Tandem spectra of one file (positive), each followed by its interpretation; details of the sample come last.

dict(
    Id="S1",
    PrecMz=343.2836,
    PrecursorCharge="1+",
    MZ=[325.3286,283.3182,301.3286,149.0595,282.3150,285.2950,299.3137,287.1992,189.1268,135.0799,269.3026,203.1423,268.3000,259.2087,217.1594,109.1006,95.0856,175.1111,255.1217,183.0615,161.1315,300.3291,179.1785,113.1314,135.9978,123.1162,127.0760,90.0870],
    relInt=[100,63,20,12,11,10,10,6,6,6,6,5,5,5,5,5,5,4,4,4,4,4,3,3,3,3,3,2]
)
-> Not annotated. Observed at 29.3 min.

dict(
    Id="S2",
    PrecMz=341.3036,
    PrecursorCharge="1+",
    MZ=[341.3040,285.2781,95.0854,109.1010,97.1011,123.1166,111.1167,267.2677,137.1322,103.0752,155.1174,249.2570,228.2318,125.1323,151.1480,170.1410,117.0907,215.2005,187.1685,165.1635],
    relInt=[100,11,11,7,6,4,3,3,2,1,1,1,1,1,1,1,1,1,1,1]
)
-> The ion is C21H41O3+. Class: Glycerolipids. Observed at 30.5 min.
Peak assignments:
341.3040: C21H41O3+ precursor
285.2781: C18H37O2+ (C3H4O lost)
267.2677: C18H35O+ (C3H6O2 lost)
249.2570: C18H33+ (C3H8O3 lost)
215.2005: C13H27O2+
187.1685: C11H23O2+
165.1635: C12H21+
151.1480: C11H19+
137.1322: C10H17+
125.1323: C9H17+
123.1166: C9H15+
117.0907: C6H13O2+
111.1167: C8H15+
109.1010: C8H13+
103.0752: C5H11O2+
97.1011: C7H13+
95.0854: C7H11+

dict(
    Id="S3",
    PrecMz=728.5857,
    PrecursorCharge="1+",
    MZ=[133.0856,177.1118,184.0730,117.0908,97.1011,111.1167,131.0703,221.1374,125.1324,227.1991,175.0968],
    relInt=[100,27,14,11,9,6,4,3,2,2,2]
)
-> Likely formula C38H78O11 ([M+NH4]+, ion C38H82NO11+). Class: Organooxygen compounds. Observed at 32.5 min.
Peak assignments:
184.0730: C9H12O4+•
131.0703: C6H11O3+
117.0908: C6H13O2+
111.1167: C8H15+
97.1011: C7H13+
Possible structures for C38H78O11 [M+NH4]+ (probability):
CCCCCCCCCCCCCCCCCCOCCOCCOCCOCCOCCOCCOCCOCCOCCOCCO: 0.61
something else: 0.39

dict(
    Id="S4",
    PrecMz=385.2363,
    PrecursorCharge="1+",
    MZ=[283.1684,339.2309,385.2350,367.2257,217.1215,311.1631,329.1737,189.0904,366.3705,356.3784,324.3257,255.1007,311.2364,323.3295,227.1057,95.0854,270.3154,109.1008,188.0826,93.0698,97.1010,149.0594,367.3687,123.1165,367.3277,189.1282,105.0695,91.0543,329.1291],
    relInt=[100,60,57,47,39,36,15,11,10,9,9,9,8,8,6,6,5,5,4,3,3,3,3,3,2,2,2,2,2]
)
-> The ion is C24H33O4+. Observed at 32.8 min.
Peak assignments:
385.2350: C24H33O4+ precursor
367.2257: C24H31O3+ (H2O lost)
339.2309: C23H31O2+ (CH2O2 lost)
329.1737: C20H25O4+ (C4H8 lost)
311.2364: C22H31O+ (C2H2O3 lost)
311.1631: C20H23O3+ (C4H10O lost)
283.1684: C19H23O2+
255.1007: C16H15O3+
227.1057: C15H15O2+
217.1215: C14H17O2+
189.0904: C12H13O2+
109.1008: C8H13+
95.0854: C7H11+

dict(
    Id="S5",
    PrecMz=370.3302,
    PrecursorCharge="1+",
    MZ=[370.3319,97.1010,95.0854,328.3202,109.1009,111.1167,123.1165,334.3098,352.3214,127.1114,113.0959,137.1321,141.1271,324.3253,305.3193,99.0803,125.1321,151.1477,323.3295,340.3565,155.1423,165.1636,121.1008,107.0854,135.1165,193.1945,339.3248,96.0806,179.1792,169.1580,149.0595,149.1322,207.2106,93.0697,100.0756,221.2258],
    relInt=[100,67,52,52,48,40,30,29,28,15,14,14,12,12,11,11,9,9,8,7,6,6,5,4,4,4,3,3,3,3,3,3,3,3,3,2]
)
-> Likely formula C22H43NO3 ([M+H]+, ion C22H44NO3+). Observed at 33.2 min.
Peak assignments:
370.3319: C22H44NO3+ precursor
352.3214: C22H42NO2+ (H2O lost)
334.3098: C22H40NO+ (2 H2O lost)
328.3202: C20H42NO2+ (C2H2O lost)
324.3253: C21H42NO+ (CH2O2 lost)
207.2106: C15H27+
193.1945: C14H25+
179.1792: C13H23+
169.1580: C11H21O+
165.1636: C12H21+
155.1423: C10H19O+
151.1477: C11H19+
149.1322: C11H17+
141.1271: C9H17O+
137.1321: C10H17+
135.1165: C10H15+
127.1114: C8H15O+
125.1321: C9H17+
123.1165: C9H15+
121.1008: C9H13+
113.0959: C7H13O+
111.1167: C8H15+
109.1009: C8H13+
107.0854: C8H11+
99.0803: C6H11O+
97.1010: C7H13+
96.0806: C6H10N+
95.0854: C7H11+

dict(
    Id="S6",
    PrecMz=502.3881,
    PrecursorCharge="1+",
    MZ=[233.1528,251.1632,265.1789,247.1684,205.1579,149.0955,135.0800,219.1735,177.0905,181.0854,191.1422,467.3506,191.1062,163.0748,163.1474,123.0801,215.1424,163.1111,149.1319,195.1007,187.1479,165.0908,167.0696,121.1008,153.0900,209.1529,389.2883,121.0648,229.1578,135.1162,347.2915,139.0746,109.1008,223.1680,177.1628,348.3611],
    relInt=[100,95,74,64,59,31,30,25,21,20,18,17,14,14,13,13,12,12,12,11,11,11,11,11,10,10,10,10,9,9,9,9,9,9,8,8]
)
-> Formula only (level 4): ion C31H52NO4+; adduct uncertain. Observed at 33.3 min.
Peak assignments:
467.3506: C31H47O3+ (H2O + NH3 lost)
348.3611: C24H46N+
265.1789: C16H25O3+
251.1632: C15H23O3+
247.1684: C16H23O2+
233.1528: C15H21O2+
229.1578: C16H21O+
223.1680: C14H23O2+
219.1735: C15H23O+
215.1424: C15H19O+
209.1529: C13H21O2+
205.1579: C14H21O+
195.1007: C11H15O3+
191.1422: C13H19O+
191.1062: C12H15O2+
187.1479: C14H19+
181.0854: C10H13O3+
177.1628: C13H21+
177.0905: C11H13O2+
167.0696: C9H11O3+
165.0908: C10H13O2+
163.1474: C12H19+
163.1111: C11H15O+
163.0748: C10H11O2+
153.0900: C9H13O2+
149.1319: C11H17+
149.0955: C10H13O+
139.0746: C8H11O2+
135.1162: C10H15+
135.0800: C9H11O+
123.0801: C8H11O+
121.1008: C9H13+
121.0648: C8H9O+
109.1008: C8H13+

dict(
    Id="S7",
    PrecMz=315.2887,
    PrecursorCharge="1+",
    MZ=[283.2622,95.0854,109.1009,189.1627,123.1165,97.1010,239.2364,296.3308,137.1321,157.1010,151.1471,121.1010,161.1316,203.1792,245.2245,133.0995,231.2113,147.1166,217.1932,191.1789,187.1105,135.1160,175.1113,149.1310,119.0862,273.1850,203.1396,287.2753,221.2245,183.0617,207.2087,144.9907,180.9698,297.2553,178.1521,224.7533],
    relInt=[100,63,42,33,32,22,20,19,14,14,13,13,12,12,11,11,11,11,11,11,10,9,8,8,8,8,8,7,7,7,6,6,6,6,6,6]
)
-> Likely formula C19H38O3 ([M+H]+, ion C19H39O3+). Observed at 34.0 min.
Peak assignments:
283.2622: C18H35O2+ (CH4O lost)
239.2364: C16H31O+ (C3H8O2 lost)
231.2113: C17H27+ (C2H12O3 lost)
161.1316: C12H17+
151.1471: C11H19+
147.1166: C11H15+
137.1321: C10H17+
135.1160: C10H15+
123.1165: C9H15+
121.1010: C9H13+
119.0862: C9H11+
109.1009: C8H13+
97.1010: C7H13+
95.0854: C7H11+
Possible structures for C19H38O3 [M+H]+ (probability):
2-methoxyethyl hexadecanoate, CCCCCCCCCCCCCCCC(=O)OCCOC: 0.22
something else: 0.78

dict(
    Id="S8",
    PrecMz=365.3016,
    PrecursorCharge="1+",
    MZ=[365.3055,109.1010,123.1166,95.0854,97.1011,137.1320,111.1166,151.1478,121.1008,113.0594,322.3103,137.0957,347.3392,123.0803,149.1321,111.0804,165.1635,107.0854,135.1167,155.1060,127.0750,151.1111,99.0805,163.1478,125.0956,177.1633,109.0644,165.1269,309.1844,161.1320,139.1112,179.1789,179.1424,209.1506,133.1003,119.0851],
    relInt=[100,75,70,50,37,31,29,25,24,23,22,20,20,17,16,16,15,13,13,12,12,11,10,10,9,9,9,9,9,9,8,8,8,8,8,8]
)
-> The ion is C23H41O3+. Observed at 34.3 min.
Peak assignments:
365.3055: C23H41O3+ precursor
179.1789: C13H23+
179.1424: C12H19O+
177.1633: C13H21+
165.1635: C12H21+
165.1269: C11H17O+
163.1478: C12H19+
161.1320: C12H17+
155.1060: C9H15O2+
151.1478: C11H19+
151.1111: C10H15O+
149.1321: C11H17+
139.1112: C9H15O+
137.1320: C10H17+
137.0957: C9H13O+
135.1167: C10H15+
133.1003: C10H13+
127.0750: C7H11O2+
125.0956: C8H13O+
123.1166: C9H15+
123.0803: C8H11O+
121.1008: C9H13+
119.0851: C9H11+
113.0594: C6H9O2+
111.1166: C8H15+
111.0804: C7H11O+
109.1010: C8H13+
109.0644: C7H9O+
107.0854: C8H11+
99.0805: C6H11O+
97.1011: C7H13+
95.0854: C7H11+

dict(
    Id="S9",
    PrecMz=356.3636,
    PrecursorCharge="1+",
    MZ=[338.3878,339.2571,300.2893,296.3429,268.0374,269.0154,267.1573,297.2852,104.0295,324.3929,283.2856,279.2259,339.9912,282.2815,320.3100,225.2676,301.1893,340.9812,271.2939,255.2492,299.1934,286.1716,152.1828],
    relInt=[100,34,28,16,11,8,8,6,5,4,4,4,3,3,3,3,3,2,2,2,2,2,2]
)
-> No annotation. Observed at 34.9 min.

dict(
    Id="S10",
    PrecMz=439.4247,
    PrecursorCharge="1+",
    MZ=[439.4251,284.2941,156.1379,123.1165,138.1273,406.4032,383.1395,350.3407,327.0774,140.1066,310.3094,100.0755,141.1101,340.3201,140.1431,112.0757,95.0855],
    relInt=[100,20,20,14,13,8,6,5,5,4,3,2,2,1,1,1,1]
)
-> Likely formula C27H54N2O2 ([M+H]+, ion C27H55N2O2+). Class: Fatty Acyls. Observed at 35.3 min.
Peak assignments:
439.4251: C27H55N2O2+ precursor
350.3407: C23H44NO+ (C4H11NO lost)
310.3094: C20H40NO+
284.2941: C18H38NO+
156.1379: C9H18NO+
140.1066: C8H14NO+
138.1273: C9H16N+
123.1165: C9H15+
100.0755: C5H10NO+
Possible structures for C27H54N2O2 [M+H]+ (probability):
CCCCCCCCCCCCCCCCCC(=O)NC1CC(C)(C)N(O)C(C)(C)C1: 0.61
something else: 0.39

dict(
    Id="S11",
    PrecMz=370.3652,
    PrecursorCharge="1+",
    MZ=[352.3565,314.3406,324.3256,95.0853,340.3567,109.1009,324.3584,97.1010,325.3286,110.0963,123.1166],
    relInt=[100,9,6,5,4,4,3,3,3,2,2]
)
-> Level 4: C23H47NO2 | [M+H]+. Observed at 35.6 min.
Peak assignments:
352.3565: C23H46NO+ (H2O lost)
340.3567: C22H46NO+ (CH2O lost)
324.3256: C21H42NO+ (C2H6O lost)
314.3406: C20H44NO+ (C3H4O lost)
95.0853: C7H11+

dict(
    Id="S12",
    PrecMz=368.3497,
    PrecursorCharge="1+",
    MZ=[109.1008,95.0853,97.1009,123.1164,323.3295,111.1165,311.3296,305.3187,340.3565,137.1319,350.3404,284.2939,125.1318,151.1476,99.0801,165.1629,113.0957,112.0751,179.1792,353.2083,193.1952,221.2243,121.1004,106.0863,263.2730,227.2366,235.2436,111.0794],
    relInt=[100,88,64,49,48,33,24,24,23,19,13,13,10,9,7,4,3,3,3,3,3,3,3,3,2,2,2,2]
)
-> Ion formula probably C23H46NO2+. Observed at 38.7 min.
Peak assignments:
350.3404: C23H44NO+ (H2O lost)
340.3565: C22H46NO+ (CO lost)
323.3295: C22H43O+ (CH3NO lost)
311.3296: C21H43O+ (C2H3NO lost)
305.3187: C22H41+ (CH5NO2 lost)
284.2939: C18H38NO+ (C5H8O lost)
165.1629: C12H21+
151.1476: C11H19+
137.1319: C10H17+
125.1318: C9H17+
123.1164: C9H15+
111.1165: C8H15+
109.1008: C8H13+
99.0801: C6H11O+
97.1009: C7H13+
95.0853: C7H11+

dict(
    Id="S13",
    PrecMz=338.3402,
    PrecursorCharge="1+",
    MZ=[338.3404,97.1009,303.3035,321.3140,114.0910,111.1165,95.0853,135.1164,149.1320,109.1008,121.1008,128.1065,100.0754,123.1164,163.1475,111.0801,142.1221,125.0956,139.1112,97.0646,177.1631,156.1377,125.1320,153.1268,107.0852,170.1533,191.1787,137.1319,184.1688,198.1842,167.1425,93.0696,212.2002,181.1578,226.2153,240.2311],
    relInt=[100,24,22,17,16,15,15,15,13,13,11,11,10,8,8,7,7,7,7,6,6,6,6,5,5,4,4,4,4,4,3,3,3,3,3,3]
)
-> Lipid FA 22:1 amide (C22H43NO, [M+H]+); chains and positions are not fixed. Observed at 40.3 min.
Peak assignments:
338.3404: C22H44NO+ precursor
321.3140: C22H41O+ (NH3 lost)
303.3035: C22H39+ (H2O + NH3 lost)
240.2311: C15H30NO+ (C7H14 lost)
226.2153: C14H28NO+
212.2002: C13H26NO+
198.1842: C12H24NO+
184.1688: C11H22NO+
181.1578: C12H21O+
177.1631: C13H21+
170.1533: C10H20NO+
167.1425: C11H19O+
163.1475: C12H19+
156.1377: C9H18NO+
153.1268: C10H17O+
149.1320: C11H17+
142.1221: C8H16NO+
139.1112: C9H15O+
137.1319: C10H17+
135.1164: C10H15+
128.1065: C7H14NO+
125.1320: C9H17+
125.0956: C8H13O+
123.1164: C9H15+
121.1008: C9H13+
114.0910: C6H12NO+
111.1165: C8H15+
111.0801: C7H11O+
109.1008: C8H13+
107.0852: C8H11+
100.0754: C5H10NO+
97.1009: C7H13+
97.0646: C6H9O+
95.0853: C7H11+
93.0696: C7H9+

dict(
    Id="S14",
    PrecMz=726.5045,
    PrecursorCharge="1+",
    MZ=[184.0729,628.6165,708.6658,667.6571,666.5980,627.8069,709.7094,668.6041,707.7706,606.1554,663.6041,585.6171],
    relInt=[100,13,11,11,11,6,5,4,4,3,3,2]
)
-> Level 3: PC 32:4 | C40H72NO8P | [M+H]+. Observed at 41.7 min.
Peak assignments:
184.0729: C5H15NO4P+

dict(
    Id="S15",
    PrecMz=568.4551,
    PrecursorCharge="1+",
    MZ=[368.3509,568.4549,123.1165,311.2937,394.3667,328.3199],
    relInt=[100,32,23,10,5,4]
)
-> Ion formula probably C33H62NO6+. Observed at 42.6 min.
Peak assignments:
568.4549: C33H62NO6+ precursor
394.3667: C25H48NO2+
368.3509: C23H46NO2+
311.2937: C20H39O2+
123.1165: C9H15+

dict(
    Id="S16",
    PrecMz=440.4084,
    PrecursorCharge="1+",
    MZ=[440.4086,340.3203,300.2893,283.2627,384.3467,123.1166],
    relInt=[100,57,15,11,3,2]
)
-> Likely formula C27H53NO3 ([M+H]+, ion C27H54NO3+). Observed at 43.3 min.
Peak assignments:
440.4086: C27H54NO3+ precursor
384.3467: C23H46NO3+ (C4H8 lost)
340.3203: C21H42NO2+
300.2893: C18H38NO2+
283.2627: C18H35O2+
Possible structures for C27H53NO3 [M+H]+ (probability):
CCCCCCCCCCCCCCCC(=O)OCCN1C(C)(C)CC(O)CC1(C)C (in silico): 0.20
something else: 0.80

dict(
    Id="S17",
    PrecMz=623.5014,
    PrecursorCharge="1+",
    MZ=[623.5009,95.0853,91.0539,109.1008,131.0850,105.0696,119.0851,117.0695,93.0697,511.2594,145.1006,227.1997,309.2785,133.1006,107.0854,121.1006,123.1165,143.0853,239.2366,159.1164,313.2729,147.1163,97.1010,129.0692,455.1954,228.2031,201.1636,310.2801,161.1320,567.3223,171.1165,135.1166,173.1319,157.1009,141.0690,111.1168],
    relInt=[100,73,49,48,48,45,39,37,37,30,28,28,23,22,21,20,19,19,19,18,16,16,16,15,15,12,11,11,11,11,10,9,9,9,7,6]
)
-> Likely formula C41H68O5 ([M+H-H2O]+, ion C41H67O4+). Class: Glycerolipids. Observed at 44.1 min.
Peak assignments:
623.5009: C41H67O4+ precursor
313.2729: C19H37O3+
309.2785: C20H37O2+
239.2366: C16H31O+
227.1997: C14H27O2+
201.1636: C15H21+
173.1319: C13H17+
171.1165: C13H15+
161.1320: C12H17+
159.1164: C12H15+
157.1009: C12H13+
147.1163: C11H15+
145.1006: C11H13+
143.0853: C11H11+
141.0690: C11H9+
135.1166: C10H15+
133.1006: C10H13+
131.0850: C10H11+
129.0692: C10H9+
123.1165: C9H15+
121.1006: C9H13+
119.0851: C9H11+
117.0695: C9H9+
111.1168: C8H15+
109.1008: C8H13+
107.0854: C8H11+
105.0696: C8H9+
97.1010: C7H13+
95.0853: C7H11+
93.0697: C7H9+
91.0539: C7H7+

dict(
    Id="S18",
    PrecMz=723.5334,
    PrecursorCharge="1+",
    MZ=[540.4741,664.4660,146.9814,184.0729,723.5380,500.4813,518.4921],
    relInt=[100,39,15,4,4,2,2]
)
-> Lipid SM 34:2;O2 (C39H77N2O6P, [M+Na]+); chains and positions are not fixed. Observed at 46.1 min.
Peak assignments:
723.5380: C39H77N2NaO6P+ precursor
664.4660: C36H68NNaO6P+ (C3H9N lost)
146.9814: C2H5NaO4P+

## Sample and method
Sample origin: Homo sapiens
MS platform: LTQ Orbitrap Velos
Preparation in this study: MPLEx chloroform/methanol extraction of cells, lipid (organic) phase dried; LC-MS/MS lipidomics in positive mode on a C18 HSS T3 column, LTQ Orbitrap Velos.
Material: primary lung fibroblasts
Treatment: mock infection (control)
Time: 24 h
Method: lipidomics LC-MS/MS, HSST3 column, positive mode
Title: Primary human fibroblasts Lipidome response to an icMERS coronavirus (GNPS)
